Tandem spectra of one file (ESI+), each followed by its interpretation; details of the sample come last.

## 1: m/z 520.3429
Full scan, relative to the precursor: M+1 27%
m=86.0965 i=0.031
m=104.1072 i=0.772 C5H14NO+
m=105.1102 i=0.042
m=184.0738 i=1.000 C5H15NO4P+
m=185.0768 i=0.042
m=502.3304 i=0.039
m=520.3411 i=0.875 C26H51NO7P+ (precursor)
ID: Lipid: LPC 18:2 (C26H50NO7P, [M+H]+). Observed at 389 s. CE 20.

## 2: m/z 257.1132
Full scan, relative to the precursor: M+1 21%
m=84.0812 i=0.404 C5H10N+
m=108.0442 i=0.493 C6H6NO+
m=125.0710 i=1.000 C6H9N2O+
m=151.0875 i=0.355 C8H11N2O+
m=168.1138 i=0.342
m=210.1244 i=0.228
m=240.0863 i=0.179 C11H14NO5+ loss of NH3
m=257.1135 i=0.783 C11H17N2O5+ (precursor)
ID: Ion C11H17N2O5+, likely [M+H]+ of C11H16N2O5; structure open. Observed at 393 s. CE 20.
Chance of each structure for C11H16N2O5 [M+H]+: 0.47 1-(beta-Ribofuranosyl)-1,4-dihydronicotinamide, NC(=O)C1=CN(C2OC(CO)C(O)C2O)C=CC1; 0.03 O=C(NC1OC(CO)C(O)C1O)C1C=CC=NC1; 0.50 other

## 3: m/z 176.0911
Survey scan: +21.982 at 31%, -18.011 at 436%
m=70.0649 i=0.261 C4H8N+
m=71.0487 i=0.171 C4H7O+
m=98.0604 i=1.000 C5H8NO+ loss of C2H6O3
m=99.0422 i=0.135
m=112.0769 i=0.170 C6H10NO+ loss of CH2O2 + H2O
m=116.0712 i=0.798 C5H10NO2+ loss of C2H4O2
m=158.0819 i=0.241 C7H12NO3+ loss of H2O
ID: Ion C7H14NO4+, likely [M+H]+ of C7H13NO4; structure open. Observed at 398 s. CE 20.

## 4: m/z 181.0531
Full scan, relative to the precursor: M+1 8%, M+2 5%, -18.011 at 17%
m=65.0051 i=0.104 CH5OS+
m=69.0335 i=1.000 C4H5O+
m=71.0483 i=0.075 C4H7O+
m=75.0265 i=0.094 C3H7S+
m=81.0339 i=0.060 C5H5O+
m=87.0271 i=0.061 C4H7S+ loss of C2H6O4
m=99.0440 i=0.108 C5H7O2+ loss of CH6O2S
m=103.0203 i=0.128 C4H7OS+ loss of C2H6O3
m=133.0329 i=0.179 C5H9O2S+ loss of CH4O2
m=163.0436 i=0.145 C6H11O3S+ loss of H2O
ID: Ion C6H13O4S+, likely [M+H]+ of C6H12O4S; structure open. Observed at 410 s. CE 20.
Chance of each structure for C6H12O4S [M+H]+: 0.07 C[S+]([O-])C=CC(O)C(O)CO (in silico); 0.04 5-(hydroxymethyl)-3-methylsulfanyloxolane-2,4-diol, CSC1C(O)OC(CO)C1O; 0.03 2-(hydroxymethyl)-4-methylsulfanyloxolane-3,4-diol, CSC1(O)COC(CO)C1O; 0.86 other

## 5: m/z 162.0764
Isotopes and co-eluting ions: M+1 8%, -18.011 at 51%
m=72.0804 i=0.161 C4H10N+ loss of C2H2O4
m=74.0599 i=1.000 C3H8NO+ loss of C3H4O3
m=100.0757 i=0.402 C5H10NO+ loss of CH2O3
m=102.0554 i=0.482 C4H8NO2+ loss of C2H4O2
m=120.0664 i=0.857 C4H10NO3+ loss of C2H2O
ID: Ion C6H12NO4+, likely [M+H]+ of C6H11NO4; structure open. Observed at 410 s. CE 20.

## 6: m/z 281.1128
m=73.0282 i=0.169 C3H5O2+
m=84.0446 i=0.260 C4H6NO+
m=107.0490 i=0.825 C7H7O+
m=129.0670 i=0.200 C5H9N2O2+
m=130.0501 i=1.000 C5H8NO3+
m=147.0766 i=0.188 C5H11N2O3+
m=152.0700 i=0.163 C8H10NO2+
ID: Ion C13H17N2O5+, likely [M+H]+ of C13H16N2O5; structure open. Observed at 424 s. CE 20.
Chance of each structure for C13H16N2O5 [M+H]+: 0.21 NC(=O)CCC(NC(=O)Cc1ccc(O)cc1)C(=O)O (in silico); 0.08 3-hydroxyphenylacetoylglutamine, NC(=O)CCC(NC(=O)Cc1cccc(O)c1)C(=O)O; 0.71 other

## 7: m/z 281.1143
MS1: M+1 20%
m=84.0442 i=0.250 C4H6NO+
m=101.0713 i=0.075 C4H9N2O+
m=107.0498 i=0.605 C7H7O+
m=108.0536 i=0.048
m=129.0665 i=0.208 C5H9N2O2+
m=130.0505 i=1.000 C5H8NO3+
m=147.0773 i=0.164 C5H11N2O3+
m=152.0707 i=0.122 C8H10NO2+
ID: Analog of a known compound (NC(=O)CCC(NC(=O)CCc1ccccc1)C(=O)O); mass difference +1.9793, +O -CH2. That gives C13H16N2O5 ([M+H]+). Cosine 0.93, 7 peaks. Observed at 427 s. CE 20.

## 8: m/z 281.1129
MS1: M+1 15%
m=83.0606 i=0.042 C4H7N2+
m=84.0445 i=0.289 C4H6NO+
m=101.0708 i=0.078 C4H9N2O+
m=107.0493 i=0.611 C7H7O+
m=108.0523 i=0.049
m=129.0666 i=0.135 C5H9N2O2+
m=130.0508 i=1.000 C5H8NO3+
m=131.0544 i=0.045
m=147.0777 i=0.179 C5H11N2O3+
m=152.0715 i=0.125 C8H10NO2+
ID: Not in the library, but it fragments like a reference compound (NC(=O)CCC(NC(=O)CCc1ccccc1)C(=O)O) offset by +1.9793 = +O -CH2. So [M+H]+ of C13H16N2O5. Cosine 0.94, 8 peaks. Observed at 430 s. CE 20.

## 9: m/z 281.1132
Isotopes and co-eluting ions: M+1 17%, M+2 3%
m=83.0606 i=0.050 C4H7N2+
m=84.0445 i=0.269 C4H6NO+
m=101.0706 i=0.059 C4H9N2O+
m=107.0494 i=0.554 C7H7O+
m=108.0530 i=0.049
m=129.0662 i=0.156 C5H9N2O2+
m=130.0505 i=1.000 C5H8NO3+
m=147.0772 i=0.145 C5H11N2O3+
m=152.0710 i=0.115 C8H10NO2+
m=281.1113 i=0.039 C13H17N2O5+ (precursor)
ID: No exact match. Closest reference: a known compound, NC(=O)CCC(NC(=O)CCc1ccccc1)C(=O)O ([M+H]+ 279.1339), shifted by +1.9793 (+O -CH2). Ion C13H17N2O5+, neutral C13H16N2O5. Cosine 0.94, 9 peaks. Observed at 432 s. CE 20.

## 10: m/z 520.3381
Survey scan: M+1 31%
m=86.0967 i=0.047 C5H12N+
m=104.1072 i=0.841 C5H14NO+
m=105.1100 i=0.031
m=184.0740 i=0.937
m=185.0770 i=0.036
m=502.3301 i=0.043 C26H49NO6P+ loss of H2O
m=504.3428 i=0.037
m=520.3409 i=1.000 C26H51NO7P+ (precursor)
ID: LPC 18:2, C26H50NO7P, [M+H]+; lysophosphatidylcholine by its class-specific fragments. Observed at 447 s. CE 20.

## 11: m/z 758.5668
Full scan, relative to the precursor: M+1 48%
m=184.0737 i=0.709 C5H15NO4P+
m=185.0779 i=0.049
m=756.5518 i=0.031
m=758.5695 i=1.000 C42H81NO8P+ (precursor)
ID: [M+H]+ of PC 34:2, C42H80NO8P. Observed at 453 s. CE 20.

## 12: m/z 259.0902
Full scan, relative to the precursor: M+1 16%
m=84.0443 i=0.424 C4H6NO+
m=130.0506 i=1.000 C5H8NO3+
m=131.0536 i=0.058
ID: Composition C10H15N2O6+; not identified further. Class: Carboxylic acids and derivatives. Observed at 463 s. CE 20.

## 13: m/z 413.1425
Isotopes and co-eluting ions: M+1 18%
m=120.0662 i=0.114 C4H10NO3+
m=136.0619 i=0.632
m=162.0421 i=0.351 C6H4N5O+
m=281.0992 i=1.000 C10H13N6O4+
m=282.1023 i=0.132
ID: N6-Threonylcarbamoyladenosine, C15H20N6O8, [M+H]+, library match (level 2). SMILES CC(O)C(NC(=O)Nc1ncnc2c1ncn2C1OC(CO)C(O)C1O)C(=O)O. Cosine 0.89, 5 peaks. Observed at 465 s. CE 20.

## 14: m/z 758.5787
m=184.0738 i=0.786 C5H15NO4P+
m=185.0756 i=0.026
m=756.5602 i=0.030
m=758.5709 i=1.000 C42H81NO8P+ (precursor)
ID: [M+H]+ of PC 34:2, C42H80NO8P. Observed at 466 s. CE 20.

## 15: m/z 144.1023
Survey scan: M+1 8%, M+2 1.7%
m=69.0345 i=0.019 C4H5O+ loss of C3H9NO
m=84.0445 i=0.106 C4H6NO+ loss of C3H8O
m=84.0806 i=0.152 C5H10N+ loss of C2H4O2
m=86.0602 i=0.025 C4H8NO+ loss of C3H6O
m=100.1128 i=0.026 C6H14N+ loss of CO2
m=102.0546 i=0.035 C4H8NO2+ loss of C3H6
m=129.0668 i=0.030
m=130.0507 i=0.069
m=144.1026 i=1.000 C7H14NO2+ (precursor)
ID: Composition C7H14NO2+; not identified further. Observed at 467 s. CE 20.

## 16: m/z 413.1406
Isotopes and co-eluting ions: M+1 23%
m=120.0651 i=0.091 C4H10NO3+
m=136.0624 i=0.589
m=162.0413 i=0.415
m=281.0987 i=1.000
m=282.1015 i=0.134
m=413.1417 i=0.080 C15H21N6O8+ (precursor)
ID: Neutral formula C15H20N6O8 ([M+H]+); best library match N6-Threonylcarbamoyladenosine, SMILES CC(O)C(NC(=O)Nc1ncnc2c1ncn2C1OC(CO)C(O)C1O)C(=O)O. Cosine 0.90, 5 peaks. Observed at 468 s. CE 20.

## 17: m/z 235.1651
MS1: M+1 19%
m=118.0866 i=1.000 C5H12NO2+
m=119.0900 i=0.059
ID: Composition C10H23N2O4+; not identified further. Observed at 483 s. CE 20.

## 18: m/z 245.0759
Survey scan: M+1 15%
m=82.0286 i=0.437 C4H4NO+
m=125.0355 i=1.000 C5H5N2O2+
m=139.0518 i=0.242 C6H7N2O2+
m=148.0406 i=0.205 C8H6NO2+ loss of CH7NO4
m=155.0464 i=0.860 C6H7N2O3+ loss of C3H6O3
m=163.0506 i=0.241 C8H7N2O2+ loss of CH6O4
m=167.0452 i=0.340 C7H7N2O3+ loss of C2H6O3
m=179.0443 i=0.239 C8H7N2O3+ loss of CH6O3
m=191.0454 i=0.629 C9H7N2O3+ loss of 3 H2O
m=209.0560 i=0.663 C9H9N2O4+ loss of 2 H2O
ID: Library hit: Pseudouridine; C9H12N2O6; [M+H]+; OCC1OC(c2cnc(O)nc2O)C(O)C1O. Observed at 489 s. CE 20.

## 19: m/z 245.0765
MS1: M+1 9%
m=82.0284 i=0.334 C4H4NO+
m=125.0353 i=1.000 C5H5N2O2+
m=139.0509 i=0.179 C6H7N2O2+
m=148.0397 i=0.196 C8H6NO2+ loss of CH7NO4
m=155.0456 i=0.818 C6H7N2O3+ loss of C3H6O3
m=163.0509 i=0.182 C8H7N2O2+ loss of CH6O4
m=167.0457 i=0.269 C7H7N2O3+ loss of C2H6O3
m=179.0461 i=0.229 C8H7N2O3+ loss of CH6O3
m=191.0454 i=0.483 C9H7N2O3+ loss of 3 H2O
m=209.0560 i=0.528 C9H9N2O4+ loss of 2 H2O
ID: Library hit: Pseudouridine; C9H12N2O6; [M+H]+; OCC1OC(c2cnc(O)nc2O)C(O)C1O. Observed at 492 s. CE 20.

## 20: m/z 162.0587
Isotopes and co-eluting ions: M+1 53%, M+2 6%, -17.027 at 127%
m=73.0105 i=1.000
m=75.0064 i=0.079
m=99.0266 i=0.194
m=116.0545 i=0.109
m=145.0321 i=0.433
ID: Not annotated. Observed at 495 s. CE 20.

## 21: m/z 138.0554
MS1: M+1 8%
m=65.0386 i=0.056 C5H5+ loss of C2H3NO2
m=67.0540 i=0.022 C5H7+ loss of C2HNO2
m=78.0340 i=0.045 C5H4N+ loss of C2H4O2
m=79.0420 i=0.021
m=92.0492 i=0.204 C6H6N+ loss of CH2O2
m=93.0569 i=0.038
m=94.0649 i=0.250 C6H8N+ loss of CO2
m=96.0444 i=0.023 C5H6NO+ loss of C2H2O
m=110.0605 i=0.048 C6H8NO+ loss of CO
m=138.0555 i=1.000 C7H8NO2+ (precursor)
ID: Composition C7H8NO2+; not identified further. Observed at 512 s. CE 20.

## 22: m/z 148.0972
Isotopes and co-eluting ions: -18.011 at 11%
m=74.0236 i=0.482 C2H4NO2+ loss of C4H10O
m=84.0448 i=0.278 C4H6NO+ loss of C2H8O2
m=86.0601 i=1.000 C4H8NO+ loss of C2H6O2
m=102.0561 i=0.292 C4H8NO2+ loss of C2H6O
m=102.0912 i=0.418 C5H12NO+ loss of CH2O2
ID: Composition C6H14NO3+; not identified further. Observed at 513 s. CE 20.

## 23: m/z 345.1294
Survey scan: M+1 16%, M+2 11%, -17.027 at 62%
m=141.0200 i=0.054 C6H5O4+
m=152.0713 i=1.000 C8H10NO2+
m=153.0743 i=0.089
m=328.1009 i=0.032
ID: [M+NH4]+ of C14H17NO8: Acetaminophen glucuronide, CC(=O)Nc1ccc(OC2OC(C(=O)O)C(O)C(O)C2O)cc1, or an isomer much like it. Observed at 516 s. CE 20.
Chance of each structure for C14H17NO8 [M+NH4]+: 0.96 Acetaminophen glucuronide, CC(=O)Nc1ccc(OC2OC(C(=O)O)C(O)C(O)C2O)cc1; 0.04 other

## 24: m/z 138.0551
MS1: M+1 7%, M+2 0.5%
m=65.0381 i=0.039 C5H5+ loss of C2H3NO2
m=67.0538 i=0.013 C5H7+ loss of C2HNO2
m=78.0339 i=0.042 C5H4N+ loss of C2H4O2
m=79.0413 i=0.015
m=92.0494 i=0.185 C6H6N+ loss of CH2O2
m=93.0566 i=0.039
m=94.0650 i=0.228 C6H8N+ loss of CO2
m=96.0454 i=0.017 C5H6NO+ loss of C2H2O
m=110.0601 i=0.050 C6H8NO+ loss of CO
m=138.0554 i=1.000 C7H8NO2+ (precursor)
ID: Composition C7H8NO2+; not identified further. Observed at 521 s. CE 20.

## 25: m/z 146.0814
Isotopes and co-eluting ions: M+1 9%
m=72.0804 i=0.043
m=74.0238 i=0.128 C2H4NO2+ loss of C4H8O
m=74.0602 i=0.106 C3H8NO+ loss of C3H4O2
m=82.0654 i=0.614 C5H8N+ loss of CH2O2 + H2O
m=100.0758 i=1.000 C5H10NO+ loss of CH2O2
m=101.0792 i=0.048
m=102.0550 i=0.195 C4H8NO2+ loss of C2H4O
m=102.0910 i=0.177
m=144.1021 i=0.049
m=146.0821 i=0.292 C6H12NO3+ (precursor)
ID: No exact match. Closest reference: Homoserine, NC(CCO)C(=O)O ([M+H]+ 120.0655), shifted by +26.0157 (+C2H2). So [M+H]+ of C6H11NO3. Likely change: C2H2 more (two carbons and a double bond). The formula is firmer than the structure. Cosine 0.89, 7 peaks. Observed at 521 s. CE 20.

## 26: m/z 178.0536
m=73.0108 i=0.147 C3H5S+
m=74.0063 i=0.159 C2H4NS+
m=74.0235 i=0.498 C2H4NO2+
m=75.0319 i=0.210
m=88.0391 i=1.000 C3H6NO2+ loss of C3H6OS
m=120.0113 i=0.162 C3H6NO2S+ loss of C3H6O
m=137.0154 i=0.277
ID: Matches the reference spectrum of 2-amino-3-prop-2-enylsulfinylpropanoic acid. Formula C6H11NO3S, ion [M+H]+, structure C=CCS(=O)CC(N)C(=O)O. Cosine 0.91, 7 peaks. Observed at 523 s. CE 20.

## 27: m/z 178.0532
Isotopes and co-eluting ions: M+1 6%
m=73.0109 i=0.097 C3H5S+
m=74.0062 i=0.094 C2H4NS+
m=74.0234 i=0.362 C2H4NO2+
m=75.0316 i=0.269
m=88.0392 i=1.000 C3H6NO2+ loss of C3H6OS
m=90.0019 i=0.061 C2H4NOS+ loss of C4H8O2
m=91.0083 i=0.066
m=120.0113 i=0.138 C3H6NO2S+ loss of C3H6O
m=137.0142 i=0.259
m=161.0257 i=0.060 C6H9O3S+ loss of NH3
ID: [M+H]+, C6H11NO3S, C=CCS(=O)CC(N)C(=O)O, 2-amino-3-prop-2-enylsulfinylpropanoic acid [level 2]. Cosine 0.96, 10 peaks. Observed at 524 s. CE 20.

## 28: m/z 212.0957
m=72.0812 i=0.156 C4H10N+
m=90.0908 i=0.286 C4H12NO+
m=123.0104 i=0.210 C3H7O3S+ loss of C4H11NO
m=212.0950 i=1.000 C7H18NO4S+ (precursor)
ID: Composition C7H18NO4S+; not identified further. Observed at 525 s. CE 20.
Chance of each structure for C7H17NO4S [M+H]+: 0.30 C[N+](C)(CCO)CCCS(=O)(=O)[O-]; 0.70 other

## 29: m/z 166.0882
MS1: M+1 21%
m=93.0704 i=0.038
m=103.0543 i=0.207 C8H7+ loss of CH5NO2
m=104.0709 i=0.045
m=120.0812 i=1.000 C8H10N+ phenylalanine immonium
m=121.0849 i=0.084
ID: C9H11NO2, seen as [M+H]+; assigned to Phenylalanine, NC(Cc1ccccc1)C(=O)O. Observed at 526 s. CE 20.
Chance of each structure for C9H11NO2 [M+H]+: 0.94 Phenylalanine, NC(Cc1ccccc1)C(=O)O; 0.06 other

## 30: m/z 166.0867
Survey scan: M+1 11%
m=79.0544 i=0.030 C6H7+ loss of C3H5NO2
m=93.0699 i=0.047 C7H9+ loss of C2H3NO2
m=103.0544 i=0.247 C8H7+ loss of CH5NO2
m=104.0716 i=0.032
m=120.0813 i=1.000 C8H10N+ loss of CH2O2
m=121.0847 i=0.092
ID: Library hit: Phenylalanine; C9H11NO2; [M+H]+; c1cccc(CC(N)C(=O)O)c1. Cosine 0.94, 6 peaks. Observed at 527 s. CE 20.

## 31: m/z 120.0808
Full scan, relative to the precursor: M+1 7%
m=77.0381 i=0.168 C6H5+ loss of C2H5N
m=91.0541 i=0.333 C7H7+ loss of CH3N
m=95.0492 i=0.221
m=103.0539 i=0.928 C8H7+ loss of NH3
m=105.0452 i=0.394
m=118.0864 i=0.694
m=120.0813 i=1.000 C8H10N+ (precursor)
ID: Composition C8H10N+; not identified further. Possibly formed in the source. Observed at 528 s. CE 20.

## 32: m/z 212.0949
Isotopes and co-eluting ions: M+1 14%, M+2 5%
m=72.0813 i=0.161 C4H10N+
m=90.0910 i=0.145 C4H12NO+
m=123.0113 i=0.209 C3H7O3S+ loss of C4H11NO
m=168.0678 i=0.061 C5H14NO3S+ loss of C2H4O
m=212.0950 i=1.000 C7H18NO4S+ (precursor)
ID: Composition C7H18NO4S+; not identified further. Observed at 528 s. CE 20.
Chance of each structure for C7H17NO4S [M+H]+: 0.30 C[N+](C)(CCO)CCCS(=O)(=O)[O-]; 0.70 other

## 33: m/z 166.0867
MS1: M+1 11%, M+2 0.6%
m=93.0695 i=0.034 C7H9+ loss of C2H3NO2
m=103.0544 i=0.234 C8H7+ loss of CH5NO2
m=107.0497 i=0.031 C7H7O+ loss of C2H5NO
m=120.0812 i=1.000 C8H10N+ loss of CH2O2
m=121.0845 i=0.082
ID: C9H11NO2, seen as [M+H]+. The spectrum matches Phenylalanine, NC(Cc1ccccc1)C(=O)O (MSI level 2). Observed at 530 s. CE 20.

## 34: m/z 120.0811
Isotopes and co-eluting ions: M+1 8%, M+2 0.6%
m=77.0386 i=0.147 C6H5+ loss of C2H5N
m=91.0546 i=0.222 C7H7+ loss of CH3N
m=93.0696 i=0.078 C7H9+ loss of HCN
m=95.0494 i=0.131
m=103.0543 i=0.692 C8H7+ loss of NH3
m=104.0575 i=0.044
m=105.0456 i=0.187
m=118.0875 i=0.180
m=120.0812 i=1.000 C8H10N+ (precursor)
ID: Composition C8H10N+; not identified further. Possibly formed in the source. Observed at 530 s. CE 20.

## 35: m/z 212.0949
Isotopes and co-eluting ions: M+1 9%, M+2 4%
m=72.0812 i=0.161 C4H10N+
m=88.0767 i=0.045 C4H10NO+
m=90.0916 i=0.189 C4H12NO+
m=123.0114 i=0.207 C3H7O3S+ loss of C4H11NO
m=168.0698 i=0.097 C5H14NO3S+ loss of C2H4O
m=212.0950 i=1.000 C7H18NO4S+ (precursor)
ID: Composition C7H18NO4S+; not identified further. Observed at 533 s. CE 20.
Chance of each structure for C7H17NO4S [M+H]+: 0.30 C[N+](C)(CCO)CCCS(=O)(=O)[O-]; 0.70 other

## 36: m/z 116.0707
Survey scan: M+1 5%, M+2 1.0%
m=70.0652 i=1.000 C4H8N+ loss of CH2O2
m=71.0684 i=0.045
m=116.0714 i=0.115 C5H10NO2+ (precursor)
ID: Composition C5H10NO2+; not identified further. Class: Carboxylic acids and derivatives. Observed at 536 s. CE 20.
Chance of each structure for C5H9NO2 [M+H]+: 0.32 Proline, O=C(O)C1CCCN1; 0.06 2-amino-3-methylbut-3-enoic acid, C=C(C)C(N)C(=O)O; 0.04 Allylglycine, C=CCC(N)C(=O)O; 0.58 other

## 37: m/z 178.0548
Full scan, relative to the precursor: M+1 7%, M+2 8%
m=68.0495 i=0.286 C4H6N+
m=70.0648 i=0.283 C4H8N+
m=73.0104 i=0.394 C3H5S+
m=88.0211 i=0.176 C3H6NS+ loss of C3H6O3
m=88.0388 i=0.624 C3H6NO2+ loss of C3H6OS
m=91.0211 i=1.000 C3H7OS+ loss of C3H5NO2
m=114.0559 i=0.146 C5H8NO2+ loss of CH4OS
m=116.0704 i=0.276 C5H10NO2+ loss of CH2OS
ID: Ion C6H12NO3S+, likely [M+H]+ of C6H11NO3S; structure open. Observed at 548 s. CE 20.
Chance of each structure for C6H11NO3S [M+H]+: 0.47 S-(1-Propenyl)-cysteine sulfoxide, CC=C[S+]([O-])CC(N)C(=O)O; 0.11 5-methyl-1-oxo-1,4-thiazinane-2-carboxylic acid, CC1C[S+]([O-])C(C(=O)O)CN1; 0.06 5-methyl-1-oxido-1,4-thiazinan-1-ium-3-carboxylic acid, CC1C[S+]([O-])CC(C(=O)O)N1; 0.36 other

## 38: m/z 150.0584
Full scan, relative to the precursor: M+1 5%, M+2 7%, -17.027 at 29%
m=74.0234 i=0.519 C2H4NO2+ loss of C3H8S
m=74.0606 i=0.078 C3H8NO+ loss of C2H4OS
m=84.0444 i=0.080 C4H6NO+ loss of CH6OS
m=87.0265 i=0.122 C4H7S+ loss of CH5NO2
m=102.0554 i=0.406 C4H8NO2+ loss of CH4S
m=103.0551 i=0.107
m=104.0531 i=1.000 C4H10NS+ loss of CH2O2
m=105.0559 i=0.055
m=133.0323 i=0.617 C5H9O2S+ loss of NH3
m=150.0598 i=0.128 C5H12NO2S+ (precursor)
ID: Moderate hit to Methionine, CSCCC(N)C(=O)O; C5H11NO2S as [M+H]+. The formula is firmer than the structure. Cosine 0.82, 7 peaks. Observed at 551 s. CE 20.

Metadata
Species: Homo sapiens
Mass spectrometer: Bruker Impact II QqTOF
Preparation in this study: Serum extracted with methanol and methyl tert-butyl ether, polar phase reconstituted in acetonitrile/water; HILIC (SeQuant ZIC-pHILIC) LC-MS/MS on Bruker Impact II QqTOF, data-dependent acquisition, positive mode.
Method: HILIC; SeQuant ZIC-pHILIC Column; Bruker Impact II QqTOF
Material: serum
Clinical group: decompensated NAFLD-related cirrhosis
Sample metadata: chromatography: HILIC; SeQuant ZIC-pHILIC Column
Title: Cirrhosis-related metabolomics study
